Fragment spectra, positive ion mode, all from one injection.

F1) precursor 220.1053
220.1058; 49 "C9H15N3NaO2+ precursor" / 176.1159; 19 "C8H15N3Na+ (CO2 lost)" / 161.0925; 15 / 160.0846; 31 "C7H11N3Na+ (C2H4O2 lost)" / 146.0689; 86 "C6H9N3Na+ (C3H6O2 lost)" / 134.0405; 7 / 133.0373; 100 "C5H6N2NaO+ (C4H9NO lost)" / 117.0423; 34 "C5H6N2Na+" / 97.0285; 6 "C5H5O2+" / 90.9767; 6
Result: Likely formula C9H15N3O2 ([M+Na]+, ion C9H15N3NaO2+). (p = 0.98). RT = 0.2 min.
Candidates for C9H15N3O2 [M+Na]+, with the chance of each: Hercynine, C[N+](C)(C)C(Cc1cnc[nH]1)C(=O)[O-], p=35%; 2-[ethyl(methyl)amino]-3-(1H-imidazol-5-yl)propanoic acid, CCN(C)C(Cc1cnc[nH]1)C(=O)O, p=10%; not listed, p=55%

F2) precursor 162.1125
162.1125; 100 "C7H16NO3+ precursor" / 103.0390; 29 "C4H7O3+ (C3H9N lost)" / 102.0914; 7 "C5H12NO+ (C2H4O2 lost)" / 97.0284; 5 / 91.0390; 6 "C3H7O3+ (C4H9N lost)" / 85.0285; 23 "C4H5O2+ (C3H11NO lost)" / 73.0287; 7 "C3H5O2+ (C4H11NO lost)" / 69.0338; 3 "C4H5O+ (C3H11NO2 lost)" / 61.0289; 17 "C2H5O2+" / 60.0812; 23 "C3H10N+"
Result: Composition C7H16NO3+; not identified further. (p = 1.00). RT = 0.2 min

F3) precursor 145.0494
127.0390; 9 "C6H7O3+ (H2O lost)" / 109.0285; 8 "C6H5O2+ (2 H2O lost)" / 99.0441; 19 "C5H7O2+ (CH2O2 lost)" / 97.0285; 26 "C5H5O2+ (CH4O2 lost)" / 85.0285; 100 "C4H5O2+ (C2H4O2 lost)" / 81.0337; 11 "C5H5O+ (CH2O2 + H2O lost)" / 71.0494; 6 "C4H7O+ (C2H2O3 lost)" / 69.0338; 22 "C4H5O+ (C2H4O3 lost)" / 61.0288; 10 "C2H5O2+ (C4H4O2 lost)" / 57.0340; 8 "C3H5O+ (C3H4O3 lost)"
Result: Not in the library, but it fragments like 1,6-anhydro-b-glucose (OC1C2COC(O2)C(O)C1O) offset by -18.0106 = -H2O. 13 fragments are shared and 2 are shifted. Ion formula C6H9O4+. Most simply water lost: an anhydro form, or an in-source dehydration ion of the same compound, position undetermined. The formula is firmer than the structure. RT = 0.3 min

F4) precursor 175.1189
175.1190; 72 "C6H15N4O2+ precursor" / 159.0764; 24 / 158.0924; 25 "C6H12N3O2+ (NH3 lost)" / 158.0815; 13 / 130.0975; 26 "C5H12N3O+ (CH3NO lost)" / 116.0706; 63 "C5H10NO2+ (CH5N3 lost)" / 113.0710; 15 "C5H9N2O+ (CH6N2O lost)" / 80.0497; 32 / 70.0655; 100 "C4H8N+" / 60.0561; 72
Result: Tentative: Arginine (C6H14N4O2, [M+H]+), N=C(N)NCCCC(N)C(=O)O, or a close isomer. RT = 0.3 min

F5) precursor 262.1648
262.1650; 62 "C12H24NO5+ precursor" / 185.0808; 3 / 145.0496; 15 "C6H9O4+" / 144.1021; 4 "C7H14NO2+" / 132.0767; 5 / 103.0391; 6 "C4H7O3+" / 101.0598; 4 / 86.0319; 4 / 85.0285; 100 "C4H5O2+" / 60.0813; 13 "C3H10N+"
Result: Level 3: CAR 5:0;O | C12H23NO5 | [M+H]+. Only the carbons, unsaturation and extra oxygens of the chain are known. RT = 0.3 min

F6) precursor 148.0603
148.0603; 8 "C5H10NO4+ precursor" / 130.0863; 17 / 130.0499; 41 "C5H8NO3+ (H2O lost)" / 126.0550; 7 / 108.0444; 9 / 102.0549; 36 "C4H8NO2+ (CH2O2 lost)" / 88.0394; 7 "C3H6NO2+ (C2H4O2 lost)" / 85.0286; 6 "C4H5O2+ (CH5NO2 lost)" / 84.0809; 38 / 84.0445; 100 "C4H6NO+ (CH2O2 + H2O lost)"
Result: Composition C5H10NO4+; not identified further. (p = 1.00). RT = 0.4 min

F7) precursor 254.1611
254.1613; 100 "C11H20N5O2+ precursor" / 237.1346; 5 "C11H17N4O2+ (NH3 lost)" / 196.1163; 9 / 195.1129; 85 "C10H15N2O2+ (CH5N3 lost)" / 194.1289; 13 "C10H16N3O+ (CH4N2O lost)" / 167.1179; 7 "C9H15N2O+ (C2H5N3O lost)" / 127.0390; 6 / 123.0552; 6 "C6H7N2O+" / 85.0285; 6 "C4H5O2+" / 81.0337; 7 "C5H5O+"
Result: Composition C11H20N5O2+; not identified further. (p = 1.00). RT = 0.4 min

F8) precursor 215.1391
215.1391; 14 "C10H19N2O3+ precursor" / 173.0809; 13 / 155.0703; 15 "C8H11O3+ (C2H8N2 lost)" / 116.1071; 16 "C6H14NO+ (C4H5NO2 lost)" / 116.0706; 100 "C5H10NO2+ (C5H9NO lost)" / 84.0809; 12 "C5H10N+" / 81.0337; 76 "C5H5O+" / 80.0497; 46 "C5H6N+" / 72.0811; 49 "C4H10N+" / 70.0655; 13 "C4H8N+"
Result: Likely formula C10H18N2O3 ([M+H]+, ion C10H19N2O3+). (p = 0.91). RT = 0.4 min

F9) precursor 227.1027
227.1028; 23 "C10H15N2O4+ precursor" / 209.0920; 13 "C10H13N2O3+ (H2O lost)" / 181.0972; 12 "C9H13N2O2+ (CH2O2 lost)" / 126.0550; 4 "C6H8NO2+" / 117.0739; 5 / 116.0706; 100 "C5H10NO2+" / 100.1121; 4 / 90.9766; 3 / 84.0446; 48 "C4H6NO+ (piece *C1CCC(=O)N1)" / 70.0655; 42 "C4H8N+ pyrrolinium (proline/pyrrolidine immonium)"
Result: [M+H]+, C10H14N2O4, O=C1CCC(C(=O)N2CCCC2C(=O)O)N1, PyroGlu-Pro [level 2] A positional isomer or stereoisomer could give the same spectrum. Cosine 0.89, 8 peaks. RT = 0.5 min

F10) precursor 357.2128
357.2137; 24 "C16H29N4O5+ precursor" / 258.1453; 12 "C11H20N3O4+ (C5H9NO lost)" / 240.1345; 33 "C11H18N3O3+" / 223.1082; 4 "C11H15N2O3+" / 222.1237; 9 "C11H16N3O2+" / 130.1056; 9 / 129.1023; 100 "C6H13N2O+" / 84.0809; 16 "C5H10N+" / 84.0444; 4 / 72.0811; 5 "C4H10N+"
Result: Composition C16H29N4O5+; not identified further. (p = 0.97). RT = 0.5 min.
Candidates, with the chance of each: Glu-Lys-Val, CC(C)C(NC(=O)C(CCCCN)NC(=O)C(N)CCC(=O)O)C(=O)O as [M+H-H2O]+, p=17%; CC(C)C(NC(=O)C(CCCCN)NC(=O)C1CCC(=O)N1)C(=O)O as [M+H]+ (in silico), p=11%; not listed, p=72%

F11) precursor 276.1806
276.1809; 62 "C13H26NO5+ precursor" / 217.1074; 9 "C10H17O5+ (C3H9N lost)" / 199.0966; 6 "C10H15O4+ (C3H11NO lost)" / 145.0495; 11 "C6H9O4+" / 115.0754; 12 "C6H11O2+" / 103.0390; 7 "C4H7O3+" / 91.8914; 13 / 85.0286; 100 "C4H5O2+" / 69.0703; 9 "C5H9+" / 60.0813; 12 "C3H10N+"
Result: CAR 6:0;O, C13H25NO5, [M+H]+; acylcarnitine by its class-specific fragments. Only the carbons, unsaturation and extra oxygens of the chain are known. RT = 0.7 min

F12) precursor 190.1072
190.1070; 55 "C8H16NO4+ precursor" / 172.0968; 62 "C8H14NO3+ (H2O lost)" / 162.0763; 62 "C6H12NO4+ (C2H4 lost)" / 109.1012; 64 / 108.0445; 100 "C6H6NO+ (C2H10O3 lost)" / 97.0285; 52 "C5H5O2+ (C3H11NO2 lost)" / 96.0444; 73 "C5H6NO+ (C3H10O3 lost)" / 94.0653; 65 "C6H8N+ (C2H8O4 lost)" / 88.0758; 54 "C4H10NO+" / 81.0337; 95 "C5H5O+"
Result: Composition C8H16NO4+; not identified further. (p = 0.92). RT = 0.7 min

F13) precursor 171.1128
148.9771; 9 / 144.1019; 48 "C7H14NO2+ (HCN lost)" / 130.9665; 8 / 127.0390; 16 / 126.0914; 8 "C7H12NO+ (CH3NO lost)" / 126.0550; 30 "C6H8NO2+ (C2H7N lost)" / 100.1121; 25 "C6H14N+ (C2HNO2 lost)" / 98.0600; 6 "C5H8NO+ (C3H7NO lost)" / 84.9599; 7 / 58.0656; 100 "C3H8N+"
Result: Composition C8H15N2O2+; not identified further. (p = 0.99). RT = 0.9 min

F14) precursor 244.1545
244.1545; 20 "C12H22NO4+ precursor" / 186.0846; 2 / 185.0809; 21 "C9H13O4+ (C3H9N lost)" / 144.1020; 2 "C7H14NO2+" / 101.0598; 4 "C5H9O2+" / 86.0320; 4 / 85.0286; 100 "C4H5O2+" / 83.0493; 12 "C5H7O+" / 60.0813; 5 "C3H10N+" / 55.0548; 2 "C4H7+"
Result: C12H22NO4, seen as [M]+: CAR 5:1. The chain is known only by its carbons and double bonds. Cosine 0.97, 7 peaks. RT = 1.1 min

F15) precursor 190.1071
190.1073; 56 "C8H16NO4+ precursor" / 173.0710; 76 / 162.0762; 52 "C6H12NO4+ (C2H4 lost)" / 122.0601; 65 "C7H8NO+ (CH8O3 lost)" / 109.1011; 52 / 108.0443; 85 "C6H6NO+ (C2H10O3 lost)" / 97.0284; 69 "C5H5O2+ (C3H11NO2 lost)" / 96.0446; 92 "C5H6NO+ (C3H10O3 lost)" / 88.0757; 51 "C4H10NO+" / 81.0337; 100 "C5H5O+"
Result: Composition C8H16NO4+; not identified further. (p = 0.92). RT = 1.1 min

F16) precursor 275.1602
257.1497; 29 "C12H21N2O4+ (H2O lost)" / 147.0765; 55 "C5H11N2O3+" / 130.0500; 69 "C5H8NO3+" / 129.0659; 48 "C5H9N2O2+" / 128.1070; 18 "C7H14NO+" / 111.0805; 100 "C7H11O+" / 101.0710; 18 "C4H9N2O+" / 84.0445; 22 "C4H6NO+" / 83.0857; 11 "C6H11+" / 55.0548; 9 "C4H7+"
Result: Likely formula C12H22N2O5 ([M+H]+, ion C12H23N2O5+). (p = 0.99). RT = 1.2 min.
Candidates for C12H22N2O5 [M+H]+, with the chance of each: N(2)-(3-hydroxy-3-methylhexanoyl)-glutamine, CCCC(C)(O)CC(=O)NC(CCC(N)=O)C(=O)O, p=30%; 5-amino-2-(3-hydroxyheptanoylamino)-5-oxopentanoic acid, CCCCC(O)CC(=O)NC(CCC(N)=O)C(=O)O (in silico), p=3%; not listed, p=67%

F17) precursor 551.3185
438.2347; 9 "C20H32N5O6+" / 341.1821; 13 "C15H25N4O5+" / 226.1187; 34 "C10H16N3O3+" / 211.1441; 20 "C11H19N2O2+" / 183.1492; 27 "C10H19N2O+" / 126.0550; 7 "C6H8NO2+" / 115.0866; 10 "C5H11N2O+" / 98.0601; 10 "C5H8NO+" / 86.0965; 14 "C5H12N+" / 70.0654; 100 "C4H8N+"
Result: Likely formula C26H42N6O7 ([M+H]+, ion C26H43N6O7+). (p = 1.00). RT = 1.3 min

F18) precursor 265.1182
207.0653; 4 / 147.0764; 14 "C5H11N2O3+ (piece *NC(CCC(N)=O)C(=O)O)" / 136.0757; 17 "C8H10NO+ (piece *NC(=O)Cc1ccccc1)" / 131.0532; 6 / 130.0499; 100 "C5H8NO3+ (piece *C(CCC(N)=O)C(=O)O)" / 129.0658; 12 "C5H9N2O2+" / 91.0542; 12 "C7H7+ benzyl/tropylium" / 85.0285; 24 / 84.0445; 18 "C4H6NO+" / 83.0605; 5 "C4H7N2+"
Result: [M+H]+ of Phenylacetylglutamine (C13H16N2O4); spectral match. NC(=O)CCC(NC(=O)Cc1ccccc1)C(=O)O. RT = 1.3 min

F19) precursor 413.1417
282.1028; 5 / 281.0994; 37 "C10H13N6O4+ (piece *n1cnc2c(NC(=O)NC(C(=O)O)C(C)O)ncnc21)" / 163.0444; 5 / 163.0382; 2 "C9H7O3+" / 162.0411; 79 "C6H4N5O+" / 137.0652; 4 / 136.0618; 100 "C5H6N5+ protonated adenine" / 120.0656; 15 "C4H10NO3+ (piece *NC(C(=O)O)C(C)O)" / 70.0654; 4
Result: N6-Threonylcarbamoyladenosine, C15H20N6O8, [M+H]+, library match (level 2). SMILES CC(O)C(NC(=O)Nc1ncnc2c1ncn2C1OC(CO)C(O)C1O)C(=O)O No standard was run, so an isomer is possible. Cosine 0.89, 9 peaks. RT = 1.3 min

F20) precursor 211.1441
211.1441; 100 "C11H19N2O2+ precursor" / 183.1492; 13 "C10H19N2O+ (CO lost)" / 168.1016; 7 "C9H14NO2+ (C2H5N lost)" / 150.0914; 19 "C9H12NO+ (C2H7NO lost)" / 138.1277; 6 "C9H16N+ (C2H3NO2 lost)" / 114.0914; 6 "C6H12NO+ (C5H7NO lost)" / 98.0601; 10 "C5H8NO+" / 86.0965; 22 "C5H12N+" / 70.0654; 57 "C4H8N+" / 59.0496; 8 "C3H7O+"
Result: Composition C11H19N2O2+; not identified further. Likely class: Carboxylic acids and derivatives. (p = 1.00). RT = 1.4 min

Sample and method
Species: Homo sapiens
Instrument: Q Exactive
Sample metadata: material: human milk
